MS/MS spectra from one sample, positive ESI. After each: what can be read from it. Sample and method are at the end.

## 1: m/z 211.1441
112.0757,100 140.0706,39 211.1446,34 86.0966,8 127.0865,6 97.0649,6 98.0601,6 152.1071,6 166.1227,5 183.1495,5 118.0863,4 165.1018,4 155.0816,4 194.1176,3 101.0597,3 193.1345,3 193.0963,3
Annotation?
C11H19N2O2+; most likely C11H18N2O2 as [M+H]+. No structure assigned. Confidence 0.76. RT = 2.2 min.
Fragment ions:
86.0966: C5H12N+
97.0649: C6H9O+
98.0601: C5H8NO+
112.0757: C6H10NO+
118.0863: C5H12NO2+
127.0865: C6H11N2O+
140.0706: C7H10NO2+
152.1071: C9H14NO+
165.1018: C9H13N2O+
166.1227: C10H16NO+
183.1495: C10H19N2O+
211.1446: C11H19N2O2+ (precursor)
Chance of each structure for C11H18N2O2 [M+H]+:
Cyclo(proline-leucine), CC(C)CC1NC(=O)C2CCCN2C1=O: 0.14
3-methyl-N-(2-oxoazepan-3-yl)but-2-enamide, CC(C)=CC(=O)NC1CCCCNC1=O: 0.04
other: 0.82

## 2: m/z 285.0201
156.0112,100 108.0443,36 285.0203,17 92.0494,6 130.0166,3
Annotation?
C10H9ClN4O2S, seen as [M+H]+. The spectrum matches Sulfachloropyridazine, Nc1ccc(S(=O)(=O)Nc2ccc(Cl)nn2)cc1 (MSI level 2). Compound class: Benzenoids > Benzene and substituted derivatives. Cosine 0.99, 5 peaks. RT = 2.2 min.
Fragment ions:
92.0494: C6H6N+
108.0443: C6H6NO+
130.0166: C4H5ClN3+
156.0112: C6H6NO2S+
285.0203: C10H10ClN4O2S+ (precursor)

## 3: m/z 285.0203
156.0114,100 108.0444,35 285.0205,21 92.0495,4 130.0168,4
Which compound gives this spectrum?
Neutral formula C10H9ClN4O2S ([M+H]+); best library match Sulfachloropyridazine, SMILES Nc1ccc(S(=O)(=O)Nc2ccc(Cl)nn2)cc1. Compound class: Benzene and substituted derivatives. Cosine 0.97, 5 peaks. RT = 2.5 min.
Fragment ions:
92.0495: C6H6N+
108.0444: C6H6NO+
130.0168: C4H5ClN3+
156.0114: C6H6NO2S+
285.0205: C10H10ClN4O2S+ (precursor)

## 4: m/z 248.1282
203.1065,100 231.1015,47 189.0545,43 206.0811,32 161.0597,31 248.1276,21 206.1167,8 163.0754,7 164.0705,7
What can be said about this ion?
Composition C14H18NO3+; not identified further. Confidence 1.00. RT = 2.8 min.
Fragment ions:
161.0597: C10H9O2+
163.0754: C10H11O2+
164.0705: C9H10NO2+
189.0545: C11H9O3+
203.1065: C13H15O2+
206.0811: C11H12NO3+
206.1167: C12H16NO2+
231.1015: C14H15O3+
248.1276: C14H18NO3+ (precursor)

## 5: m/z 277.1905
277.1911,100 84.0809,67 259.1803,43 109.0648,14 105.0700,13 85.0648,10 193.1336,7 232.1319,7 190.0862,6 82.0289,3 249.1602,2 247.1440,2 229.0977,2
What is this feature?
C16H25N2O2+; most likely C16H24N2O2 as [M+H]+. No structure assigned. Confidence 0.73. RT = 3.0 min.
Fragment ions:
82.0289: C4H4NO+
84.0809: C5H10N+
85.0648: C5H9O+
105.0700: C8H9+
109.0648: C7H9O+
190.0862: C11H12NO2+
193.1336: C11H17N2O+
259.1803: C16H23N2O+
277.1911: C16H25N2O2+ (precursor)

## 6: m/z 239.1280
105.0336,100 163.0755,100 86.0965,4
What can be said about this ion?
C13H19O4+; most likely C13H18O4 as [M+H]+. No structure assigned. Likely class: Benzene and substituted derivatives. Confidence 0.97. RT = 3.4 min.
Fragment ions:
105.0336: C7H5O+
163.0755: C10H11O2+

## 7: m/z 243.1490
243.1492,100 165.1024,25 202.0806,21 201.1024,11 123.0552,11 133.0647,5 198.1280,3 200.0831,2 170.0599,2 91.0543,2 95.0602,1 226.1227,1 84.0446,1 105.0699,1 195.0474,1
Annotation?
C15H19N2O+; most likely C15H18N2O as [M+H]+. No structure assigned. Confidence 0.93. RT = 3.6 min.
Fragment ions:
91.0543: C7H7+
95.0602: C5H7N2+
123.0552: C6H7N2O+
133.0647: C9H9O+
165.1024: C9H13N2O+
170.0599: C11H8NO+
198.1280: C14H16N+
201.1024: C12H13N2O+
243.1492: C15H19N2O+ (precursor)

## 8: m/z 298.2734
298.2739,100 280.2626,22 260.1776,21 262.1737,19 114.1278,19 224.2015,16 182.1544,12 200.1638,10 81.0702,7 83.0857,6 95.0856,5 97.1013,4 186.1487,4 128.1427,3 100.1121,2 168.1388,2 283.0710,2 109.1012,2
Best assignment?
Composition C18H36NO2+; not identified further. Confidence 0.98. RT = 3.7 min.
Fragment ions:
81.0702: C6H9+
83.0857: C6H11+
95.0856: C7H11+
97.1013: C7H13+
100.1121: C6H14N+
109.1012: C8H13+
114.1278: C7H16N+
128.1427: C8H18N+
168.1388: C10H18NO+
182.1544: C11H20NO+
186.1487: C10H20NO2+
200.1638: C11H22NO2+
224.2015: C14H26NO+
280.2626: C18H34NO+
298.2739: C18H36NO2+ (precursor)
Chance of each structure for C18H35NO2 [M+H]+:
8-(3-octylaziridin-2-yl)octanoic acid, CCCCCCCCC1NC1CCCCCCCC(=O)O: 0.20
12-aminooctadec-9-enoic acid, CCCCCCC(N)CC=CCCCCCCCC(=O)O: 0.06
9-aminooctadec-9-enoic acid, CCCCCCCCC=C(N)CCCCCCCC(=O)O: 0.04
CCCCCCCNCC=CCCCCCCCC(=O)O (in silico): 0.04
other: 0.66

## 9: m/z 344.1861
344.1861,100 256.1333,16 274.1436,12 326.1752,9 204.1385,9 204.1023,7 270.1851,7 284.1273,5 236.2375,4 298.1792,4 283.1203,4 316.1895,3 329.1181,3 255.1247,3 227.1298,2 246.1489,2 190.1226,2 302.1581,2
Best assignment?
Composition C20H26NO4+; not identified further. Confidence 0.99. RT = 4.4 min.
Fragment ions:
190.1226: C12H16NO+
204.1023: C12H14NO2+
204.1385: C13H18NO+
227.1298: C15H17NO+•
246.1489: C15H20NO2+
255.1247: C16H17NO2+•
256.1333: C16H18NO2+
270.1851: C18H24NO+
274.1436: C16H20NO3+
283.1203: C17H17NO3+•
284.1273: C17H18NO3+
298.1792: C19H24NO2+
316.1895: C19H26NO3+
326.1752: C20H24NO3+
344.1861: C20H26NO4+ (precursor)

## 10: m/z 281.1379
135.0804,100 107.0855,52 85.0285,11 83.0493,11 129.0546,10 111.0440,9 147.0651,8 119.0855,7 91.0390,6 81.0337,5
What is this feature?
Composition C15H21O5+; not identified further. Confidence 0.99. RT = 4.5 min.
Fragment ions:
81.0337: C5H5O+
83.0493: C5H7O+
85.0285: C4H5O2+
91.0390: C3H7O3+
107.0855: C8H11+
111.0440: C6H7O2+
119.0855: C9H11+
129.0546: C6H9O3+
135.0804: C9H11O+
147.0651: C6H11O4+
Chance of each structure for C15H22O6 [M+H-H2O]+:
Cc1ccc(C2OC(CO)C(O)C(C(O)CO)O2)cc1C: 0.09
Cc1ccc(C2OCC(O)C(C(O)C(O)CO)O2)c(C)c1: 0.05
other: 0.86

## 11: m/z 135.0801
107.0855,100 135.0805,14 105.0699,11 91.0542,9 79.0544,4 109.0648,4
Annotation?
Composition C9H11O+; not identified further. Likely class: Benzene and substituted derivatives. Confidence 1.00. RT = 4.6 min.
Fragment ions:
79.0544: C6H7+
91.0542: C7H7+
105.0699: C8H9+
107.0855: C8H11+
135.0805: C9H11O+ (precursor)

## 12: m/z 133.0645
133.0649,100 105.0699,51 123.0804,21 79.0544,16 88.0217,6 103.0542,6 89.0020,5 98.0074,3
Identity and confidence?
Composition C9H9O+; not identified further. Likely class: Benzene and substituted derivatives. Confidence 1.00. RT = 4.6 min.
Fragment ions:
79.0544: C6H7+
103.0542: C8H7+
105.0699: C8H9+
133.0649: C9H9O+ (precursor)

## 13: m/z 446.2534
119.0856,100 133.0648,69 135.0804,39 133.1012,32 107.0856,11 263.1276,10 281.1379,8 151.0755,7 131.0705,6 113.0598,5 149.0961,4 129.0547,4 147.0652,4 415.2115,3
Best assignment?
C25H36NO6+; most likely C25H32O6 as [M+NH4]+. No structure assigned. Confidence 0.96. RT = 4.7 min.
Fragment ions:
107.0856: C8H11+
113.0598: C6H9O2+
119.0856: C9H11+
129.0547: C6H9O3+
131.0705: C6H11O3+
133.0648: C9H9O+
133.1012: C10H13+
135.0804: C9H11O+
149.0961: C10H13O+
151.0755: C9H11O2+
263.1276: C15H19O4+
281.1379: C15H21O5+
Chance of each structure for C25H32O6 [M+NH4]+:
Cc1ccc(C2OC3COC(c4ccc(C(C)C)cc4)OC3C(C(O)CO)O2)cc1C: 0.19
Cc1ccc(C2OCC3OC(c4ccc(C(C)C)cc4)OC(C(O)CO)C3O2)cc1C: 0.10
Cc1ccc(C2OC(C(O)CO)C3OC(c4ccc(C)c(C)c4)OC(C)C3O2)cc1C: 0.05
other: 0.66

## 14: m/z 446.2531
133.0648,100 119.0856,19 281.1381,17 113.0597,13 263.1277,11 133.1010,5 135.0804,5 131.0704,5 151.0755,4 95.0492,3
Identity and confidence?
C25H36NO6+; most likely C25H32O6 as [M+NH4]+. No structure assigned. Confidence 0.94. RT = 4.8 min.
Fragment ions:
113.0597: C6H9O2+
119.0856: C9H11+
131.0704: C6H11O3+
133.0648: C9H9O+
133.1010: C10H13+
135.0804: C9H11O+
263.1277: C15H19O4+
281.1381: C15H21O5+
Chance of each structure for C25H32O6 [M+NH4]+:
Cc1ccc(C2OC3COC(c4ccc(C(C)C)cc4)OC3C(C(O)CO)O2)cc1C: 0.19
Cc1ccc(C2OCC3OC(c4ccc(C(C)C)cc4)OC(C(O)CO)C3O2)cc1C: 0.10
Cc1ccc(C2OC(C(O)CO)C3OC(c4ccc(C)c(C)c4)OC(C)C3O2)cc1C: 0.05
other: 0.66

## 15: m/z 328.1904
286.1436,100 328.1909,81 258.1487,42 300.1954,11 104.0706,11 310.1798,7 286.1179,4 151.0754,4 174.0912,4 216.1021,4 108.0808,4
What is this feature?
Composition C20H26NO3+; not identified further. Confidence 0.99. RT = 4.8 min.
Fragment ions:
104.0706: C4H10NO2+
258.1487: C16H20NO2+
286.1436: C17H20NO3+
300.1954: C19H26NO2+
310.1798: C20H24NO2+
328.1909: C20H26NO3+ (precursor)

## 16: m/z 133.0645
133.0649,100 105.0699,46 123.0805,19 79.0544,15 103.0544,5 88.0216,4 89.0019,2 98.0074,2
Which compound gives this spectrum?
Composition C9H9O+; not identified further. Likely class: Benzene and substituted derivatives. Confidence 1.00. RT = 4.9 min.
Fragment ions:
79.0544: C6H7+
103.0544: C8H7+
105.0699: C8H9+
133.0649: C9H9O+ (precursor)

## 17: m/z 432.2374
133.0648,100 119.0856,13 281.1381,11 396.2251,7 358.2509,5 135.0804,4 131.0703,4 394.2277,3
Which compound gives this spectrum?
C24H34NO6+; most likely C24H30O6 as [M+NH4]+. No structure assigned. Likely class: Benzene and substituted derivatives. Confidence 0.98. RT = 4.9 min.
Fragment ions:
119.0856: C9H11+
133.0648: C9H9O+
135.0804: C9H11O+
281.1381: C15H21O5+
Chance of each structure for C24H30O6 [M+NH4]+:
Dimethyldibenzylidene sorbitol, Cc1ccc(C2OC3COC(c4ccc(C)c(C)c4)OC3C(C(O)CO)O2)cc1C: 0.22
Cc1ccc(C2OCC(C(O)C(O)C3COC(c4ccc(C)c(C)c4)O3)O2)cc1C: 0.07
CCc1ccc(C2OC3COC(c4ccc(CC)cc4)OC3C(C(O)CO)O2)cc1: 0.06
Cc1cc(C)cc(C2OC3COC(c4cc(C)cc(C)c4)OC3C(C(O)CO)O2)c1: 0.05
other: 0.60

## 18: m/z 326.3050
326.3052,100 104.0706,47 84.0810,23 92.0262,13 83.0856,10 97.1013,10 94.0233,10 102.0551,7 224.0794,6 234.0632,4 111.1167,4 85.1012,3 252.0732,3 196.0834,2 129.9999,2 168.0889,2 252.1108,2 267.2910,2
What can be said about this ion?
Composition C20H40NO2+; not identified further. Confidence 0.99. RT = 5.2 min.
Fragment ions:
83.0856: C6H11+
84.0810: C5H10N+
85.1012: C6H13+
97.1013: C7H13+
102.0551: C4H8NO2+
104.0706: C4H10NO2+
111.1167: C8H15+
326.3052: C20H40NO2+ (precursor)

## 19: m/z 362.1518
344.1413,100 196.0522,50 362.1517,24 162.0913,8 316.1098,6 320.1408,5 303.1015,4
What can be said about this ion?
C20H25ClNO3+; most likely C20H24ClNO3 as [M+H]+. No structure assigned. Confidence 0.95. RT = 5.4 min.
Fragment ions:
162.0913: C10H12NO+
196.0522: C10H11ClNO+
316.1098: C18H19ClNO2+
320.1408: C18H23ClNO2+
344.1413: C20H23ClNO2+
362.1517: C20H25ClNO3+ (precursor)

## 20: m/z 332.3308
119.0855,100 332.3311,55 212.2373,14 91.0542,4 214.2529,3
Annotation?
Composition C23H42N+; not identified further. Likely class: Benzene and substituted derivatives. Confidence 1.00. RT = 5.4 min.
Fragment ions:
119.0855: C9H11+
212.2373: C14H30N+
332.3311: C23H42N+ (precursor)

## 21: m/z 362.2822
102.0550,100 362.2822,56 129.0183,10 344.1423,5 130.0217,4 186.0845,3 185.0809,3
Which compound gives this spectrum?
No confident match or formula. RT = 5.5 min

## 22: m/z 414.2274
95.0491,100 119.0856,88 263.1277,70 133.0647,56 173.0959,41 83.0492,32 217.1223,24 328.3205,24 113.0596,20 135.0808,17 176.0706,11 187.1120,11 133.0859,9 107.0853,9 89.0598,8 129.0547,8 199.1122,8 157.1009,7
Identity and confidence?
C24H32NO5+; most likely C24H28O5 as [M+NH4]+. No structure assigned. Confidence 0.96. RT = 5.5 min.
Fragment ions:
83.0492: C5H7O+
95.0491: C6H7O+
107.0853: C8H11+
113.0596: C6H9O2+
119.0856: C9H11+
129.0547: C6H9O3+
133.0647: C9H9O+
135.0808: C9H11O+
157.1009: C12H13+
173.0959: C12H13O+
176.0706: C10H10NO2+
187.1120: C13H15O+
199.1122: C14H15O+
217.1223: C14H17O2+
263.1277: C15H19O4+

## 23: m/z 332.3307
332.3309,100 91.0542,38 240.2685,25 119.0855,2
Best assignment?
Benzyl-dimethyl-tetradecylammonium, CCCCCCCCCCCCCC[N+](C)(C)Cc1ccccc1 or a close isomer (C23H42N, [M]+). Likely class: Benzene and substituted derivatives. Confidence 0.99. RT = 5.6 min.
Fragment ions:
91.0542: C7H7+
119.0855: C9H11+
240.2685: C16H34N+
332.3309: C23H42N+ (precursor)
Chance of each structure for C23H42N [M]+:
Benzyl-dimethyl-tetradecylammonium, CCCCCCCCCCCCCC[N+](C)(C)Cc1ccccc1: 0.99
other: 0.01

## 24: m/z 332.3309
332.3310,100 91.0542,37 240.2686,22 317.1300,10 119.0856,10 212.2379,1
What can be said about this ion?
Benzyl-dimethyl-tetradecylammonium, CCCCCCCCCCCCCC[N+](C)(C)Cc1ccccc1 or a close isomer (C23H42N, [M]+). Likely class: Benzene and substituted derivatives. Confidence 0.95. RT = 5.6 min.
Fragment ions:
91.0542: C7H7+
119.0856: C9H11+
240.2686: C16H34N+
332.3310: C23H42N+ (precursor)
Chance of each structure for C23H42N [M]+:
Benzyl-dimethyl-tetradecylammonium, CCCCCCCCCCCCCC[N+](C)(C)Cc1ccccc1: 0.95
other: 0.05

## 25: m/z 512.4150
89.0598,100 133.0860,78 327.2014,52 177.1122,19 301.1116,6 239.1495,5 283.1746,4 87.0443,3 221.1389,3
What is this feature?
C26H58NO8+; most likely C26H54O8 as [M+NH4]+. No structure assigned. Likely class: Organooxygen compounds. Confidence 0.96. RT = 5.7 min.
Fragment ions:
89.0598: C4H9O2+
133.0860: C6H13O3+
177.1122: C8H17O4+
239.1495: C10H23O6+
283.1746: C12H27O7+
327.2014: C14H31O8+
Chance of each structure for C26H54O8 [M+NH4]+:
Dodecylheptaglycol, CCCCCCCCCCCCOCCOCCOCCOCCOCCOCCOCCO: 0.30
CCCCCCCCCCC(C)OCCOCCOCCOCCOCCOCCOCCO (in silico): 0.05
other: 0.65

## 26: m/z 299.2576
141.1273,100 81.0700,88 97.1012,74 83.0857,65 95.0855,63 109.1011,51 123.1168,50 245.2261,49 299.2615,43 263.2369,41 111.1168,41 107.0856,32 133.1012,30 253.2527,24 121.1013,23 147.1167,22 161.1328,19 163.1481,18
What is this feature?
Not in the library, but it fragments like FA 18:2 offset by +18.0106 = +H2O. That gives C18H35O3+. Probably water added: a hydrated form, or a less dehydrated ion of the same compound; the site is not known. The link is tentative. RT = 5.8 min.
Fragment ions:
81.0700: C6H9+
83.0857: C6H11+
95.0855: C7H11+
97.1012: C7H13+
107.0856: C8H11+
109.1011: C8H13+
111.1168: C8H15+
121.1013: C9H13+
123.1168: C9H15+
133.1012: C10H13+
141.1273: C9H17O+
147.1167: C11H15+
161.1328: C12H17+
163.1481: C12H19+
245.2261: C18H29+
263.2369: C18H31O+
299.2615: C18H35O3+ (precursor)

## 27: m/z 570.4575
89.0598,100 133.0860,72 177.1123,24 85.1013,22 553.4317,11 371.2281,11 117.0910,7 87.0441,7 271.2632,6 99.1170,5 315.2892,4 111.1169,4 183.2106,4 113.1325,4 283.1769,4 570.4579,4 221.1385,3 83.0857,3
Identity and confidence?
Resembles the [M+NH4]+ spectrum of Polidocanol (CCCCCCCCCCCCOCCOCCOCCOCCOCCOCCOCCOCCOCCO, m/z 600.4681); the precursor differs by -CH2O. Formula C29H60O9, [M+NH4]+. Treat the relationship as a lead only. RT = 5.9 min.
Fragment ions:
83.0857: C6H11+
85.1013: C6H13+
87.0441: C4H7O2+
89.0598: C4H9O2+
99.1170: C7H15+
111.1169: C8H15+
113.1325: C8H17+
117.0910: C6H13O2+
133.0860: C6H13O3+
177.1123: C8H17O4+
183.2106: C13H27+
221.1385: C10H21O5+
271.2632: C17H35O2+
371.2281: C16H35O9+
553.4317: C29H61O9+
570.4579: C29H64NO9+ (precursor)

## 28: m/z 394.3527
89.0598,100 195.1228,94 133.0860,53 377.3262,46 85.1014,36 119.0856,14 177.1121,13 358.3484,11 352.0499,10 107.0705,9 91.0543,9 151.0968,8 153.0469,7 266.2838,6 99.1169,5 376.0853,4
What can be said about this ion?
C21H48NO5+; most likely C21H44O5 as [M+NH4]+. No structure assigned. Likely class: Organooxygen compounds. Confidence 0.93. RT = 5.9 min.
Fragment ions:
85.1014: C6H13+
91.0543: C7H7+
99.1169: C7H15+
107.0705: C4H11O3+
119.0856: C9H11+
151.0968: C6H15O4+
195.1228: C8H19O5+
266.2838: C18H36N+
377.3262: C21H45O5+
Chance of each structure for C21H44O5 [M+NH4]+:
2-[2-[2-(2-tridecoxyethoxy)ethoxy]ethoxy]ethanol, CCCCCCCCCCCCCOCCOCCOCCOCCO: 0.13
2-[2-[2-(2-tridecan-7-yloxyethoxy)ethoxy]ethoxy]ethanol, CCCCCCC(CCCCCC)OCCOCCOCCOCCO: 0.06
CCCCCCCCCCCC(C)OCCOCCOCCOCCO (in silico): 0.04
other: 0.77

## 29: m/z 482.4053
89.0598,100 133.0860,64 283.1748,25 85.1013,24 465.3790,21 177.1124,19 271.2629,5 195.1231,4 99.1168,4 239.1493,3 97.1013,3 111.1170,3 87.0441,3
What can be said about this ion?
C25H56NO7+; most likely C25H52O7 as [M+NH4]+. No structure assigned. Likely class: Organooxygen compounds. Confidence 0.99. RT = 5.9 min.
Fragment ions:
85.1013: C6H13+
99.1168: C7H15+
195.1231: C8H19O5+
283.1748: C12H27O7+
465.3790: C25H53O7+
Chance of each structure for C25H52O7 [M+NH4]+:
CCCCCCCCCCCCCOCCOCCOCCOCCOCCOCCO: 0.30
CC(C)CCCCCCCCCCOCCOCCOCCOCCOCCOCCO: 0.09
other: 0.61

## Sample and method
Source: Homo sapiens
Mass spectrometer: Q Exactive
Clinical group: no disease reported
Method: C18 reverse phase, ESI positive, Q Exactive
Material: tooth powder
Extract: methanol-water (1:1)
Project: phase2 1000 teeth
Tags: Teeth, Stains
